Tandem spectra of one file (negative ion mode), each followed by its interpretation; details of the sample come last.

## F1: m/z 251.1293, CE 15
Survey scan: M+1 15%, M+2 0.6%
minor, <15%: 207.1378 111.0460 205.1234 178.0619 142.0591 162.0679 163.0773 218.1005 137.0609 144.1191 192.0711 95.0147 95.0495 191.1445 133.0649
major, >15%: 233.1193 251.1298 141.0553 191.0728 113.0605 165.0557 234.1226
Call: Ion formula C14H19O4-; adduct and structure open. Estimated probability 1.00. Observed at 7.4 min.
Peak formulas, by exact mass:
95.0147: C5H3O2-
111.0460: C6H7O2-
113.0605: C6H9O2-
137.0609: C8H9O2-
141.0553: C7H9O3-
163.0773: C10H11O2-
165.0557: C9H9O3-
191.0728: C11H11O3-
205.1234: C13H17O2-
207.1378: C13H19O2-
233.1193: C14H17O3-
251.1298: C14H19O4- precursor

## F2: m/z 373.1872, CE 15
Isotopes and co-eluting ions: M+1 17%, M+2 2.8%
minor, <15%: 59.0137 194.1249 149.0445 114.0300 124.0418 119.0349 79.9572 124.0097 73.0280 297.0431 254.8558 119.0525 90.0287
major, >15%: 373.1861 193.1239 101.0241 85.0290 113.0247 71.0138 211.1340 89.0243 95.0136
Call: Ion C18H29O8-, likely [M-H]- of C18H30O8; structure open. Estimated probability 0.98. Observed at 4.5 min.
Peak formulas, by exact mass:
59.0137: C2H3O2-
71.0138: C3H3O2-
73.0280: C3H5O2-
85.0290: C4H5O2-
89.0243: C3H5O3-
95.0136: C5H3O2-
101.0241: C4H5O3-
113.0247: C5H5O3-
119.0349: C4H7O4-
149.0445: C5H9O5-
193.1239: C12H17O2-
211.1340: C12H19O3-
373.1861: C18H29O8- precursor
Possible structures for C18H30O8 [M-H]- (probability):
CCC=CCC1C(CC(=O)O)CCC1OC1OC(CO)C(O)C(O)C1O (7%)
CCCCC(OC1OC(CO)C(O)C(O)C1O)C1CCC=CC1C(=O)O (4%)
not listed (89%)

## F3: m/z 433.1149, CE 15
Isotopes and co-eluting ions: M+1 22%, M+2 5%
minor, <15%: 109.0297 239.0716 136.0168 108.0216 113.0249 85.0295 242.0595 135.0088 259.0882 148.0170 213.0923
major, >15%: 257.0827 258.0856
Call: Ion C21H21O10-, likely [M-H]- of C21H22O10; structure open. Estimated probability 1.00. Observed at 5.1 min.
Peak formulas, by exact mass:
109.0297: C6H5O2-
239.0716: C15H11O3-
257.0827: C15H13O4-

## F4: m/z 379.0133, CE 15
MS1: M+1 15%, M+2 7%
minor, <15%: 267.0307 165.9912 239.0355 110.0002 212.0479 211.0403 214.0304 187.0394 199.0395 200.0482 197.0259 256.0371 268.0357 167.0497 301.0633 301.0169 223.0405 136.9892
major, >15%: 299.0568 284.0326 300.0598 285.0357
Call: Ion C16H11O9S-, likely [M-H]- of C16H12O9S; structure open. Likely class: Flavonoids. Estimated probability 0.96. Observed at 6.7 min.
Peak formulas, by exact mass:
211.0403: C13H7O3-
299.0568: C16H11O6-
Possible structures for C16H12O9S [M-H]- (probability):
COc1cc(O)c2c(=O)cc(-c3ccccc3O)oc2c1OS(=O)(=O)O (in silico) (12%)
COc1cc(O)c2c(=O)cc(-c3ccccc3OS(=O)(=O)O)oc2c1O (in silico) (3%)
not listed (85%)

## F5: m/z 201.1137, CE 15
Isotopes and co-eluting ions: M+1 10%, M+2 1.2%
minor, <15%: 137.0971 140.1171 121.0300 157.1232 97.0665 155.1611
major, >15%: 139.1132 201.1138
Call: Ion formula C10H17O4-; adduct and structure open. Likely class: Fatty Acyls. Estimated probability 1.00. Observed at 5.6 min.
Peak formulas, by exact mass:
121.0300: C7H5O2-
137.0971: C9H13O-
139.1132: C9H15O-
201.1138: C10H17O4- precursor

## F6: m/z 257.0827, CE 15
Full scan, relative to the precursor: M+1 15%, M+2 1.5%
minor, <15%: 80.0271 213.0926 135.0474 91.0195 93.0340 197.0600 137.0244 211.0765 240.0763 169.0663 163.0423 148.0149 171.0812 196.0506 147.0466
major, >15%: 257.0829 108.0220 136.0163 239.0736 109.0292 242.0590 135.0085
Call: Ion formula C15H13O4-; adduct and structure open. Likely class: Stilbenes. May be an in-source fragment. Estimated probability 1.00. Observed at 5.1 min.
Peak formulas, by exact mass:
93.0340: C6H5O-
109.0292: C6H5O2-
137.0244: C7H5O3-
147.0466: C9H7O2-
169.0663: C12H9O-
171.0812: C12H11O-
197.0600: C13H9O2-
211.0765: C14H11O2-
213.0926: C14H13O2-
239.0736: C15H11O3-
257.0829: C15H13O4- precursor

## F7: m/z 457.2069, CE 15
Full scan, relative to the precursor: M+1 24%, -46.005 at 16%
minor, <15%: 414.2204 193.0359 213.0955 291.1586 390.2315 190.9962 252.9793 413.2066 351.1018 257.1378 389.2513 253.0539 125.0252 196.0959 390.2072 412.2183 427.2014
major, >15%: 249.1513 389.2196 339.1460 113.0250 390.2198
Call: Ion formula C20H34NaO10-; adduct and structure open. This ion alone may not settle the call. Estimated probability 0.96. Observed at 6.1 min.
Peak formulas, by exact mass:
113.0250: C5H5O3-
125.0252: C6H5O3-
193.0359: C6H9O7-
249.1513: C15H21O3-
253.0539: C6H14NaO9-
339.1460: C17H23O7-

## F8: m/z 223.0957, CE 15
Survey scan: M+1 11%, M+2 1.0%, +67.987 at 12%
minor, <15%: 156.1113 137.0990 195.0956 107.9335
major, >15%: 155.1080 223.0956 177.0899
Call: Ion formula C10H16NaO4-; adduct and structure open. This ion alone may not settle the call. Estimated probability 0.98. Observed at 5.6 min.
Peak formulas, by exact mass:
155.1080: C9H15O2-
177.0899: C9H14NaO2-
223.0956: C10H16NaO4- precursor

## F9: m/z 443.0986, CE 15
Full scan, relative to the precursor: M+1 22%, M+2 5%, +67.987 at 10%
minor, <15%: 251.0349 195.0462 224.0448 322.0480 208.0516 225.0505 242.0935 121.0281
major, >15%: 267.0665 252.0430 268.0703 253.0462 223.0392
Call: Ion C22H19O10-, likely [M-H]- of C22H20O10; structure open. Likely class: Isoflavonoids. Estimated probability 0.95. Observed at 4.7 min.
Peak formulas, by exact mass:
195.0462: C13H7O2-
267.0665: C16H11O4-
Possible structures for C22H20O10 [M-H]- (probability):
Formononetin 7-O-glucuronide, COc1ccc(-c2coc3cc(OC4OC(C(=O)O)C(O)C(O)C4O)ccc3c2=O)cc1 (46%)
not listed (54%)

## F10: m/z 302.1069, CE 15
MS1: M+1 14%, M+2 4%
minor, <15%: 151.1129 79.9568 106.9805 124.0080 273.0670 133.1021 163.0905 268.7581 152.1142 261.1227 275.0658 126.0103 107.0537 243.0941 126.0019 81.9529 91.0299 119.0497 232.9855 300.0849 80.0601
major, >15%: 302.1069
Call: Ion C13H20NO5S-, likely [M-H]- of C13H21NO5S; structure open. Estimated probability 0.91. Observed at 6.4 min.
Peak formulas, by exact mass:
106.9805: C2H3O3S-
107.0537: C4H11OS-
119.0497: C8H7O-
124.0080: C2H6NO3S-
126.0019: C5H4NOS-
133.1021: C10H13-
151.1129: C10H15O-
302.1069: C13H20NO5S- precursor

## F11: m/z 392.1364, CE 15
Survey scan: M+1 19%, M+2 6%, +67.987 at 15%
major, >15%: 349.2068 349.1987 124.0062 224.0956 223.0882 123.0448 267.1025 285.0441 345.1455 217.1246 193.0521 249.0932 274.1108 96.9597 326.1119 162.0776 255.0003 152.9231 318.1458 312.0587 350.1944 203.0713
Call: Not annotated. Observed at 6.5 min.

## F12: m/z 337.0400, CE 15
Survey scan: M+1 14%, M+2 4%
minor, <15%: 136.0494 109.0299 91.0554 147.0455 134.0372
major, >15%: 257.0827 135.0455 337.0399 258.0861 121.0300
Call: Ion C15H13O7S-, likely [M-H]- of C15H14O7S; structure open. Estimated probability 0.96. Observed at 4.9 min.
Peak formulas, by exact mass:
91.0554: C7H7-
109.0299: C6H5O2-
121.0300: C7H5O2-
135.0455: C8H7O2-
257.0827: C15H13O4-
337.0399: C15H13O7S- precursor

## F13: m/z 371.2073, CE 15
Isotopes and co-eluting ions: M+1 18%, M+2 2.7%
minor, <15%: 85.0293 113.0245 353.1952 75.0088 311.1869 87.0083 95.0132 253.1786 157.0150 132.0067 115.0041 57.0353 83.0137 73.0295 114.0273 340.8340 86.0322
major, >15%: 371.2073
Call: Ion formula C19H31O7-; adduct and structure open. Estimated probability 1.00. Observed at 7.5 min.
Peak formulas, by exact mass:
57.0353: C3H5O-
73.0295: C3H5O2-
75.0088: C2H3O3-
83.0137: C4H3O2-
85.0293: C4H5O2-
87.0083: C3H3O3-
95.0132: C5H3O2-
113.0245: C5H5O3-
115.0041: C4H3O4-
157.0150: C6H5O5-
311.1869: C17H27O5-
353.1952: C19H29O6-
371.2073: C19H31O7- precursor

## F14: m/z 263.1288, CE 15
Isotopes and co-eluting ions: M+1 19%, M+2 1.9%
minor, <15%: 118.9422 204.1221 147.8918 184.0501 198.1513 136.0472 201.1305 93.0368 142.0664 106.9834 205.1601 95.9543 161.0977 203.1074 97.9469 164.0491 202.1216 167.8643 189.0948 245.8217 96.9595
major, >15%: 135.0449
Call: Ion formula C15H19O4-; adduct and structure open. Estimated probability 0.92. Observed at 4.5 min.
Peak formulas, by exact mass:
135.0449: C8H7O2-
161.0977: C11H13O-
203.1074: C13H15O2-

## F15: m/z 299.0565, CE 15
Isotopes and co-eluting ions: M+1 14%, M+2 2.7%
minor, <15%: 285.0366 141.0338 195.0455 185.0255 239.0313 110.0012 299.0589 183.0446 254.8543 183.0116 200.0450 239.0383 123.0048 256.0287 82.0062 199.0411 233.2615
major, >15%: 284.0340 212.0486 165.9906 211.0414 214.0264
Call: Ion C16H11O6-, likely [M-H]- of C16H12O6; structure open. Estimated probability 0.90. Observed at 6.7 min.
Peak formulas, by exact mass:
183.0446: C12H7O2-
195.0455: C13H7O2-
199.0411: C12H7O3-
211.0414: C13H7O3-
299.0589: C16H11O6- precursor

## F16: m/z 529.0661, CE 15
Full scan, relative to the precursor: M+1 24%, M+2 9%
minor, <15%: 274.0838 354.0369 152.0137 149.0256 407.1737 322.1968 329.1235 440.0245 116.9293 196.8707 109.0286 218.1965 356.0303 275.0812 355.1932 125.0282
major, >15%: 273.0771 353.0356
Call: Ion C21H21O14S-, likely [M-H]- of C21H22O14S; structure open. Estimated probability 0.95. Observed at 7.3 min.
Peak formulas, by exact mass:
273.0771: C15H13O5-

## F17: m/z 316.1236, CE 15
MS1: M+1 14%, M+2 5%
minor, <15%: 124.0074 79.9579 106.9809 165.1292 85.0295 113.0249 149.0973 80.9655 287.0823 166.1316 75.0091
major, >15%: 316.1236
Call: Ion C14H22NO5S-, likely [M-H]- of C14H23NO5S; structure open. Estimated probability 0.95. Observed at 6.8 min.
Peak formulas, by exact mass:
75.0091: C2H3O3-
80.9655: HO3S-
85.0295: C4H5O2-
106.9809: C2H3O3S-
113.0249: C5H5O3-
124.0074: C2H6NO3S-
149.0973: C10H13O-
165.1292: C11H17O-
316.1236: C14H22NO5S- precursor

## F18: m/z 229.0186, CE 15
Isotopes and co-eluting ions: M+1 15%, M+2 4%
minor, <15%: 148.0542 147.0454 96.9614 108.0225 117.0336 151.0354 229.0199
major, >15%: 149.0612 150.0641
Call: Ion C9H9O5S-, likely [M-H]- of C9H10O5S; structure open. Likely class: Organic sulfuric acids and derivatives. Estimated probability 0.99. Observed at 5.4 min.
Peak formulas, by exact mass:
96.9614: HO4S-
147.0454: C9H7O2-
149.0612: C9H9O2-
229.0199: C9H9O5S- precursor
Possible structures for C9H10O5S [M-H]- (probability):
[2-hydroxy-5-(prop-2-en-1-yl)phenyl]oxidanesulfonic acid, C=CCc1ccc(O)c(OS(=O)(=O)O)c1 (28%)
4-allylpyrocatechol sulfate, C=CCc1ccc(OS(=O)(=O)O)c(O)c1 (14%)
not listed (58%)

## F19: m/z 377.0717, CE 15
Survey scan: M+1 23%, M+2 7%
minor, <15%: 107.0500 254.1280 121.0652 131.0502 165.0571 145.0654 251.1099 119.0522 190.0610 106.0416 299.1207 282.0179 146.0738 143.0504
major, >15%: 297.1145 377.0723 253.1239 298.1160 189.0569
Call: Ion C18H17O7S-, likely [M-H]- of C18H18O7S; structure open. Estimated probability 0.94. Observed at 5.8 min.
Peak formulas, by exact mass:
107.0500: C7H7O-
121.0652: C8H9O-
131.0502: C9H7O-
145.0654: C10H9O-
165.0571: C9H9O3-
189.0569: C11H9O3-
251.1099: C17H15O2-
253.1239: C17H17O2-
297.1145: C18H17O4-
377.0723: C18H17O7S- precursor
Possible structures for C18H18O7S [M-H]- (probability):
Enterolactone 3''-sulfate, O=C1OCC(Cc2cccc(OS(=O)(=O)O)c2)C1Cc1cccc(O)c1 (39%)
Enterolactone 3'-sulfate, O=C1OCC(Cc2cccc(O)c2)C1Cc1cccc(OS(=O)(=O)O)c1 (33%)
not listed (28%)

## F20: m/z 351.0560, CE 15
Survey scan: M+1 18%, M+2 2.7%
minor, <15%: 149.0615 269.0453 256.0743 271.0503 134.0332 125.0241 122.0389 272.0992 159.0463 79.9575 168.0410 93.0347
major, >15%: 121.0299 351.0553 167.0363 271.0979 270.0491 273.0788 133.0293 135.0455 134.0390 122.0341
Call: Ion C16H15O7S-, likely [M-H]- of C16H16O7S; structure open. Estimated probability 0.97. Observed at 5.8 min.
Peak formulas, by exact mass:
93.0347: C6H5O-
121.0299: C7H5O2-
125.0241: C6H5O3-
133.0293: C8H5O2-
135.0455: C8H7O2-
149.0615: C9H9O2-
159.0463: C10H7O2-
167.0363: C8H7O4-
269.0453: C15H9O5-
271.0979: C16H15O4-
273.0788: C15H13O5-
351.0553: C16H15O7S- precursor

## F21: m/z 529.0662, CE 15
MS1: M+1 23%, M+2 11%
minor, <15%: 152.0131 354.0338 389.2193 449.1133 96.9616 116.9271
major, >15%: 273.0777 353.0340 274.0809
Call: Ion C21H21O14S-, likely [M-H]- of C21H22O14S; structure open. Estimated probability 0.98. Observed at 6.0 min.
Peak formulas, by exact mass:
273.0777: C15H13O5-
353.0340: C15H13O8S-

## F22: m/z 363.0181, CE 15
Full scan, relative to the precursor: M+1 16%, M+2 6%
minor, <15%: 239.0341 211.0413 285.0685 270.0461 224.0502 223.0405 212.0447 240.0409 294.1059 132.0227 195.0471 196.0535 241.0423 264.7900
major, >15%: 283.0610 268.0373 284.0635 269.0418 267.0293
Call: Ion C16H11O8S-, likely [M-H]- of C16H12O8S; structure open. Estimated probability 0.97. Observed at 7.5 min.
Peak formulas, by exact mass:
211.0413: C13H7O3-
283.0610: C16H11O5-

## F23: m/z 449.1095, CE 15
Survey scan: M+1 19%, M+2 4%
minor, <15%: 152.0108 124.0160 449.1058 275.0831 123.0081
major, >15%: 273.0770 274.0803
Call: Ion C21H21O11-, likely [M-H]- of C21H22O11; structure open. Estimated probability 0.97. Observed at 4.5 min.
Peak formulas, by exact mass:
273.0770: C15H13O5-
449.1058: C21H21O11- precursor

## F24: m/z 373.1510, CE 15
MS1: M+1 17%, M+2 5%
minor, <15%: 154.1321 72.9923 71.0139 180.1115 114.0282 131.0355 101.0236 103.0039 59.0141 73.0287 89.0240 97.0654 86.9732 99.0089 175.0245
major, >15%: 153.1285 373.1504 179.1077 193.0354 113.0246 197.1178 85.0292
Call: Ion formula C17H25O9-; adduct and structure open. Estimated probability 1.00. Observed at 6.4 min.
Peak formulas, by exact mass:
59.0141: C2H3O2-
71.0139: C3H3O2-
72.9923: C2HO3-
73.0287: C3H5O2-
85.0292: C4H5O2-
89.0240: C3H5O3-
97.0654: C6H9O-
99.0089: C4H3O3-
101.0236: C4H5O3-
103.0039: C3H3O4-
113.0246: C5H5O3-
131.0355: C5H7O4-
153.1285: C10H17O-
175.0245: C6H7O6-
179.1077: C11H15O2-
193.0354: C6H9O7-
197.1178: C11H17O3-
373.1504: C17H25O9- precursor

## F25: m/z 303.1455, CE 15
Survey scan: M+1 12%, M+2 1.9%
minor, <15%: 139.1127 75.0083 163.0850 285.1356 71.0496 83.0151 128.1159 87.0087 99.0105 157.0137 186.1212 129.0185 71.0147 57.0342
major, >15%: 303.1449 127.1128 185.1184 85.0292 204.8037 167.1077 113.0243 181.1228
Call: Ion C14H23O7-, likely [M-H]- of C14H24O7; structure open. Estimated probability 0.93. Observed at 6.3 min.
Peak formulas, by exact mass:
57.0342: C3H5O-
71.0147: C3H3O2-
71.0496: C4H7O-
75.0083: C2H3O3-
83.0151: C4H3O2-
85.0292: C4H5O2-
87.0087: C3H3O3-
113.0243: C5H5O3-
127.1128: C8H15O-
129.0185: C5H5O4-
139.1127: C9H15O-
157.0137: C6H5O5-
167.1077: C10H15O2-
181.1228: C11H17O2-
185.1184: C10H17O3-
285.1356: C14H21O6-
303.1449: C14H23O7- precursor

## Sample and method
Acquired on: Waters SYNAPT G2-S
